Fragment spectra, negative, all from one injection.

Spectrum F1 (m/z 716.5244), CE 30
70.9207 ; intensité 9
71.0414 ; intensité 9
95.0474 ; intensité 10
128.0659 ; intensité 9
209.1172 ; intensité 10
255.2328 ; intensité 61
281.2489 ; intensité 100 "C18H33O2-"
410.3574 ; intensité 10
537.1115 ; intensité 10
606.0311 ; intensité 10
609.9584 ; intensité 10
716.5245 ; intensité 26 "C39H75NO8P- precursor"
ID: [M-H]- of PE 34:1, C39H76NO8P. (p = 0.91).

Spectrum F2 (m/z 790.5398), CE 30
59.0127 ; intensité 13
60.9200 ; intensité 11
78.9579 ; intensité 32
96.0018 ; intensité 10
107.0339 ; intensité 10
115.9073 ; intensité 10
117.9334 ; intensité 11
140.0107 ; intensité 30
155.1627 ; intensité 11
196.0377 ; intensité 10 "C9H8O5-•"
205.1906 ; intensité 12
274.9559 ; intensité 12
283.2432 ; intensité 41 "C21H31-"
283.2642 ; intensité 100
327.2331 ; intensité 85
544.3673 ; intensité 11
790.5443 ; intensité 58 "C45H77NO8P- precursor"
ID: PE 18:0_22:6, C45H78NO8P, [M-H]-; phosphatidylethanolamine by its class-specific fragments.

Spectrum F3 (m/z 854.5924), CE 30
71.0145 ; intensité 40 "C3H3O2-"
81.8911 ; intensité 36
115.8566 ; intensité 37
255.2329 ; intensité 48
331.2635 ; intensité 100
546.9243 ; intensité 41
559.9514 ; intensité 39
583.0604 ; intensité 42
775.7794 ; intensité 48
794.5692 ; intensité 69
ID: phosphatidylcholine; PC 16:0_22:4; C46H84NO8P; [M+HCOO]-.

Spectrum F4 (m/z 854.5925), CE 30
68.9806 ; intensité 5
74.9823 ; intensité 5
78.9579 ; intensité 13
168.0418 ; intensité 11
224.0685 ; intensité 8
235.0449 ; intensité 7
259.2431 ; intensité 11 "C19H31-"
283.2642 ; intensité 85
297.8684 ; intensité 5
303.2327 ; intensité 100
323.2148 ; intensité 6
364.0754 ; intensité 5
401.2116 ; intensité 5 "C20H34O6P-"
403.8206 ; intensité 5
454.1112 ; intensité 5
646.3595 ; intensité 5
794.5723 ; intensité 77 "C45H81NO8P- (C2H4O2 lost)"
ID: phosphatidylcholine; PC 18:0_20:4; C46H84NO8P; [M+HCOO]-. Chain lengths come from the fragments; sn-positions and double-bond positions are open.

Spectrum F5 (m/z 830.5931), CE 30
70.9189 ; intensité 7
75.0592 ; intensité 5
77.0473 ; intensité 5
78.9579 ; intensité 16
168.0422 ; intensité 10
181.9524 ; intensité 6
214.0005 ; intensité 6 "C7H4NO7-"
254.1068 ; intensité 5
255.2331 ; intensité 7 "C16H31O2-"
279.2332 ; intensité 12 "C18H31O2-"
281.2485 ; intensité 100
283.2638 ; intensité 8
346.7269 ; intensité 5
375.0346 ; intensité 6
631.5108 ; intensité 5
658.5394 ; intensité 7
770.5712 ; intensité 35 "C43H81NO8P- (C2H4O2 lost)"
812.3929 ; intensité 6
ID: [M+HCOO]- of PC 18:1_18:1, C44H84NO8P (rule-based lipid annotation). Chain lengths come from the fragments; sn-positions and double-bond positions are open.

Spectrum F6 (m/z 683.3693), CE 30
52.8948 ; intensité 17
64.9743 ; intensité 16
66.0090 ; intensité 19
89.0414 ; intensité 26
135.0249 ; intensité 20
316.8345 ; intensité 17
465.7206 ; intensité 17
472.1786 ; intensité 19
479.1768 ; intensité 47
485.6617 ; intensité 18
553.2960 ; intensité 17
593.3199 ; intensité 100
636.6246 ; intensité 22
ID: Unknown.

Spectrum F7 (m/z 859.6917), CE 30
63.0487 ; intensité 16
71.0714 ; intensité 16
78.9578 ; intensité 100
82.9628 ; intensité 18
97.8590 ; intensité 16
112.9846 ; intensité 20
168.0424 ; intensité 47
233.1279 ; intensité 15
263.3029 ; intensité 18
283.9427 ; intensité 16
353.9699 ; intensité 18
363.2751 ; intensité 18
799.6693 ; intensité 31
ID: Fragments are those of a sphingomyelin. Mass fits SM 42:1;O2, C47H95N2O6P, as [M+HCOO]-.
